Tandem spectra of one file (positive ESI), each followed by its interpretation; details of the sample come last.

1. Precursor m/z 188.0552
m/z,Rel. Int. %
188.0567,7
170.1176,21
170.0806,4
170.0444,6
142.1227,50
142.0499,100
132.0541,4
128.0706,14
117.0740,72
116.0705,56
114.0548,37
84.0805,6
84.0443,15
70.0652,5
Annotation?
Composition C7H10NO5+; not identified further. Likely class: Carboxylic acids and derivatives. (p = 0.94). Eluted at 186 s.
Peaks:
  188.0567 = C7H10NO5+ (precursor)
  170.0444 = C7H8NO4+ (loss of H2O)
  142.0499 = C6H8NO3+ (loss of CH2O2)
  116.0705 = C5H10NO2+ (loss of C2O3)
  114.0548 = C5H8NO2+ (loss of C2H2O3)
  84.0443 = C4H6NO+
  70.0652 = C4H8N+

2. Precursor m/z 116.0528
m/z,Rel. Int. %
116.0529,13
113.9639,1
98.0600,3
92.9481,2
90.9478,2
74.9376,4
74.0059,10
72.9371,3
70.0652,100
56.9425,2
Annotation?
Composition C5H10NS+; not identified further. Possibly formed in the source. (p = 0.96). Eluted at 186 s.
Peaks:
  116.0529 = C5H10NS+ (precursor)
  74.0059 = C2H4NS+ (loss of C3H6)
  70.0652 = C4H8N+ (loss of CH2S)

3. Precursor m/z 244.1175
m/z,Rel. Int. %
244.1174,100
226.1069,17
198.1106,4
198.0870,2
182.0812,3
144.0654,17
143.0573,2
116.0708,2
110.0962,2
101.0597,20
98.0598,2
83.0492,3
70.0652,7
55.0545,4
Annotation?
Composition C11H18NO5+; not identified further. Likely class: Carboxylic acids and derivatives. (p = 0.99). Eluted at 189 s.
Peaks:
  244.1174 = C11H18NO5+ (precursor)
  226.1069 = C11H16NO4+ (loss of H2O)
  182.0812 = C9H12NO3+ (loss of C2H6O2)
  144.0654 = C6H10NO3+
  116.0708 = C5H10NO2+
  110.0962 = C7H12N+
  101.0597 = C5H9O2+
  98.0598 = C5H8NO+
  83.0492 = C5H7O+
  70.0652 = C4H8N+
  55.0545 = C4H7+

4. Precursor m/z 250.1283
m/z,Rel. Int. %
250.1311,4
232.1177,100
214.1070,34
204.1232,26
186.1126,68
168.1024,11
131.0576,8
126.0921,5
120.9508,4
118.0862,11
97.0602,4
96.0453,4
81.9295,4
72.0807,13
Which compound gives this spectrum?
Likely formula C10H19NO6 ([M+H]+, ion C10H20NO6+). Likely class: Carboxylic acids and derivatives. (p = 0.97). Eluted at 190 s.
Peaks:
  250.1311 = C10H20NO6+ (precursor)
  232.1177 = C10H18NO5+ (loss of H2O)
  214.1070 = C10H16NO4+ (loss of 2 H2O)
  204.1232 = C9H18NO4+ (loss of CH2O2)
  186.1126 = C9H16NO3+ (loss of CH2O2 + H2O)
  168.1024 = C9H14NO2+ (loss of CH6O4)
  126.0921 = C7H12NO+
  118.0862 = C5H12NO2+
  96.0453 = C5H6NO+
  72.0807 = C4H10N+
Possible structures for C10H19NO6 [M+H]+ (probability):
  CC(C)C(NCC1(O)OCC(O)C1O)C(=O)O (in silico), p=0.14
  CC(C)C(NCC(=O)C(O)C(O)CO)C(=O)O, p=0.13
  O=C(O)CCCCNCC1(O)OCC(O)C1O, p=0.04
  none of these, p=0.69

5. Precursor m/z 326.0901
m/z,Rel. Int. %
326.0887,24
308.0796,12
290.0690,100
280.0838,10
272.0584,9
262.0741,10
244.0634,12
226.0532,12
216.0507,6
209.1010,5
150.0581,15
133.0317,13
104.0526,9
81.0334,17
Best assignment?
Likely formula C11H19NO8S ([M+H]+, ion C11H20NO8S+). Likely class: Carboxylic acids and derivatives. (p = 0.95). Eluted at 193 s.
Peaks:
  326.0887 = C11H20NO8S+ (precursor)
  308.0796 = C11H18NO7S+ (loss of H2O)
  290.0690 = C11H16NO6S+ (loss of 2 H2O)
  280.0838 = C10H18NO6S+ (loss of CH2O2)
  272.0584 = C11H14NO5S+ (loss of 3 H2O)
  262.0741 = C10H16NO5S+ (loss of CH2O2 + H2O)
  244.0634 = C10H14NO4S+ (loss of CH6O4)
  226.0532 = C10H12NO3S+
  216.0507 = C8H10NO6+
  209.1010 = C8H17O6+
  150.0581 = C5H12NO2S+
  133.0317 = C5H9O2S+
  104.0526 = C4H10NS+
  81.0334 = C5H5O+
Possible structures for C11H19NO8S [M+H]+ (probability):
  CSCCC(NC(=O)C1OC(O)C(O)C(O)C1O)C(=O)O (in silico), p=0.17
  none of these, p=0.83

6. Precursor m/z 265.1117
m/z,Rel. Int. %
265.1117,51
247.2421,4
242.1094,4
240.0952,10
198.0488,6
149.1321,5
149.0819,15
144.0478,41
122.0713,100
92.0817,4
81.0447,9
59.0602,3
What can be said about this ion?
Composition C12H17N4OS+; not identified further. Likely class: Diazines. (p = 1.00). Eluted at 195 s.
Peaks:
  265.1117 = C12H17N4OS+ (precursor)
  149.0819 = C7H9N4+
  144.0478 = C6H10NOS+
  122.0713 = C6H8N3+
  81.0447 = C4H5N2+

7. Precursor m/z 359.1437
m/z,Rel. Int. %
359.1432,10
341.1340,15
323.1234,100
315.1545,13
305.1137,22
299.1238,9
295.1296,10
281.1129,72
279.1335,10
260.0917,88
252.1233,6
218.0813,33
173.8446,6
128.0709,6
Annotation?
Likely formula C15H22N2O8 ([M+H]+, ion C15H23N2O8+). (p = 0.92). Eluted at 195 s.
Peaks:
  359.1432 = C15H23N2O8+ (precursor)
  341.1340 = C15H21N2O7+ (loss of H2O)
  323.1234 = C15H19N2O6+ (loss of 2 H2O)
  315.1545 = C14H23N2O6+ (loss of CO2)
  305.1137 = C15H17N2O5+ (loss of 3 H2O)
  299.1238 = C13H19N2O6+ (loss of C2H4O2)
  295.1296 = C14H19N2O5+ (loss of CH2O2 + H2O)
  281.1129 = C13H17N2O5+ (loss of C2H6O3)
  279.1335 = C14H19N2O4+ (loss of CH4O4)
  260.0917 = C14H14NO4+ (loss of CH9NO4)
  252.1233 = C13H18NO4+
  218.0813 = C12H12NO3+
  128.0709 = C6H10NO2+

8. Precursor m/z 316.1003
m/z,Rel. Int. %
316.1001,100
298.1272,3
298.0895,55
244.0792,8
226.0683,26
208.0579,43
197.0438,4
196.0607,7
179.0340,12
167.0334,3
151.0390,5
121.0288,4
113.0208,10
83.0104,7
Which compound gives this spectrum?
Likely formula C11H19NO8 ([M+Na]+, ion C11H19NNaO8+). (p = 0.96). Eluted at 196 s.
Peaks:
  316.1001 = C11H19NNaO8+ (precursor)
  298.0895 = C11H17NNaO7+ (loss of H2O)
  244.0792 = C8H15NNaO6+ (loss of C3H4O2)
  226.0683 = C8H13NNaO5+ (loss of C3H6O3)
  208.0579 = C8H11NNaO4+
  197.0438 = C9H9O5+
  196.0607 = C9H10NO4+
  179.0340 = C9H7O4+
  167.0334 = C8H7O4+
  151.0390 = C8H7O3+
  121.0288 = C7H5O2+
  113.0208 = C3H6NaO3+
  83.0104 = C2H4NaO2+
Possible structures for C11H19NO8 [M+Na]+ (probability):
  N-Acetylmuramic Acid, CC(=O)NC1C(O)OC(CO)C(O)C1OC(C)C(=O)O, p=0.28
  none of these, p=0.72

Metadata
Organism: Homo sapiens
Run details: treatment: omnivore diet; material: stool; method: LC-MS/MS positive, data-dependent MS2 setting IE1; extract: wet
Dataset: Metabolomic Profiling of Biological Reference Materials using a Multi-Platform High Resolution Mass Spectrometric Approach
